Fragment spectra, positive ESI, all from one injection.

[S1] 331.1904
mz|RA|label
315.195|22|
286.189|11|
285.185|39|C19H25O2+ loss of CH2O2
267.175|11|C19H23O+ loss of CH2O2 + H2O
243.138|27|C16H19O2+ loss of C4H8O2
225.127|20|C16H17O+
205.122|16|C13H17O2+
191.107|25|C12H15O2+
177.054|12|C10H9O3+
166.094|12|
165.091|100|C10H13O2+
107.086|9|C8H11+
95.086|12|C7H11+
81.071|14|C6H9+
Annotation: Ion C20H27O4+, likely [M+H]+ of C20H26O4; structure open. Confidence 0.87. Retention time: 7.9 min.

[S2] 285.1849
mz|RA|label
285.184|49|C19H25O2+ (precursor)
243.138|28|C16H19O2+ loss of C3H6
242.165|18|
229.124|27|C15H17O2+ loss of C4H8
227.142|20|
225.126|24|
187.074|19|
173.096|18|C12H13O+
149.096|100|C10H13O+
95.086|18|C7H11+
90.977|18|
85.065|51|C5H9O+
81.070|18|C6H9+
69.070|18|C5H9+
Annotation: Composition C19H25O2+; not identified further. Confidence 1.00. Retention time: 8.2 min.

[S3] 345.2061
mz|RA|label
345.206|36|C21H29O4+ (precursor)
285.185|12|C19H25O2+ loss of C2H4O2
243.174|10|C17H23O+
243.138|16|C16H19O2+
229.122|12|C15H17O2+
215.106|9|C14H15O2+
204.110|16|
203.107|100|C13H15O2+
187.075|9|C12H11O2+
Annotation: Ion C21H29O4+, likely [M+H]+ of C21H28O4; structure open. Class: Prenol lipids. Confidence 0.97. Retention time: 8.2 min.
Candidates for C21H28O4 [M+H]+, with the chance of each: COC(=O)C1(C)CCCC2(C)c3cc(O)c(C(C)C)cc3C(=O)CC12: 13%; COC(=O)C1(C)CCCC2(C)c3cc(OC)c(C(C)=O)cc3CCC12: 10%; COC(=O)C1(C)CCCC2(C)c3ccc(C(C)C)cc3OC(=O)CC12: 5%; none of these: 72%

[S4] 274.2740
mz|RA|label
274.274|100|C16H36NO2+ (precursor)
149.132|11|C11H17+
135.117|14|C10H15+
121.101|12|
107.085|18|C8H11+
106.086|13|
95.086|14|C7H11+
93.070|29|C7H9+
88.076|18|
81.070|16|C6H9+
79.055|13|C6H7+
73.029|10|C3H5O2+
67.055|11|C5H7+
57.070|9|C4H9+
Annotation: Composition C16H36NO2+; not identified further. Confidence 1.00. Retention time: 8.2 min.

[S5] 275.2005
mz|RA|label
275.200|100|C18H27O2+ (precursor)
161.132|26|C12H17+
159.117|33|C12H15+
147.117|74|C11H15+
145.101|23|C11H13+
133.101|56|
119.086|84|C9H11+
105.070|75|C8H9+
95.086|38|C7H11+
93.070|28|C7H9+
91.055|56|C7H7+
81.070|31|C6H9+
69.070|29|C5H9+
55.055|23|C4H7+
Annotation: Composition C18H27O2+; not identified further. Confidence 1.00. Retention time: 8.1 min.

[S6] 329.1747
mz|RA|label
329.174|100|C20H25O4+ (precursor)
311.164|34|C20H23O3+ loss of H2O
283.169|34|
271.241|32|
265.159|35|C19H21O+ loss of CH2O2 + H2O
223.112|22|C16H15O+
208.073|61|C11H12O4+•
196.073|22|C10H12O4+•
190.062|41|C11H10O3+•
189.055|30|C11H9O3+
175.148|29|C13H19+
147.117|32|C11H15+
109.101|24|C8H13+
95.086|29|C7H11+
Annotation: Composition C20H25O4+; not identified further. Confidence 0.99. Retention time: 8.4 min.

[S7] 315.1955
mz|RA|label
315.195|53|C20H27O3+ (precursor)
297.186|17|C20H25O2+ loss of H2O
287.163|28|
256.179|18|
255.174|87|C18H23O+ loss of C2H4O2
217.085|30|
214.131|18|
213.127|100|C15H17O+
187.112|17|C13H15O+
177.055|48|C10H9O3+
147.081|20|C10H11O+
95.086|23|C7H11+
81.071|19|C6H9+
60.045|18|
Annotation: Composition C20H27O3+; not identified further. Confidence 0.98. Retention time: 7.9 min.

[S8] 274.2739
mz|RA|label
274.274|100|C16H36NO2+ (precursor)
256.264|7|C16H34NO+ loss of H2O
218.220|12|
147.117|8|
121.101|7|
119.086|7|
106.086|12|
97.065|9|C6H9O+
95.086|39|C7H11+
91.055|7|
88.076|15|
73.029|10|C3H5O2+
70.066|8|
57.070|8|C4H9+
Annotation: Composition C16H36NO2+; not identified further. Confidence 1.00. Retention time: 7.9 min.

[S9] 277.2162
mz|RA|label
277.215|20|C18H29O2+ (precursor)
165.128|17|C11H17O+
147.117|34|C11H15+
121.101|21|
107.086|18|C8H11+
97.065|100|C6H9O+
95.086|28|C7H11+
93.070|24|C7H9+
91.055|14|C7H7+
81.070|37|C6H9+
79.055|19|C6H7+
69.070|30|C5H9+
67.055|26|C5H7+
55.019|50|C3H3O+
Annotation: Composition C18H29O2+; not identified further. Confidence 1.00. Retention time: 7.8 min.

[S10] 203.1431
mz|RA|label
203.143|100|C14H19O+ (precursor)
185.133|35|C14H17+ loss of H2O
170.110|24|C13H14+•
159.117|40|C12H15+ loss of C2H4O
157.101|53|C12H13+ loss of C2H6O
145.101|34|C11H13+ loss of C3H6O
143.086|26|C11H11+ loss of C3H8O
133.101|23|
119.086|35|C9H11+ loss of C5H8O
107.086|25|C8H11+ loss of C6H8O
105.070|28|C8H9+ loss of C6H10O
95.086|23|C7H11+
95.050|34|C6H7O+
69.071|66|C5H9+
Annotation: Composition C14H19O+; not identified further. Confidence 1.00. Retention time: 8.2 min.

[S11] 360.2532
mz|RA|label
301.238|13|
300.232|50|C20H30NO+ loss of C2H4O2
255.211|46|C19H27+
190.123|16|C12H16NO+
174.136|14|
173.132|100|C13H17+
159.117|15|C12H15+
148.112|23|C10H14N+
147.117|12|C11H15+
133.101|54|
131.086|54|C10H11+
109.101|32|C8H13+
95.086|12|C7H11+
60.045|12|C2H6NO+
Annotation: Ion C22H34NO3+, likely [M+H]+ of C22H33NO3; structure open. Class: Prenol lipids. Confidence 0.83. Retention time: 7.8 min.

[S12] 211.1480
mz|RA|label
211.149|22|C16H19+ (precursor)
169.101|13|C13H13+ loss of C3H6
156.089|13|
155.086|100|C12H11+ loss of C4H8
141.070|4|C11H9+ loss of C5H10
Annotation: Composition C16H19+; not identified further. Confidence 0.99. Retention time: 8.0 min.

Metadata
Source given for the study: environmental samples
Acquired on: Q Exactive HF
Preparation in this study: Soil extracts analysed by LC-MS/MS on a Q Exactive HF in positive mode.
Setting: forest
Material: forest soil
Method: positive mode LC-MS/MS, Q Exactive HF
Study: Tuebingen Forest Soil Meta-Metabolome
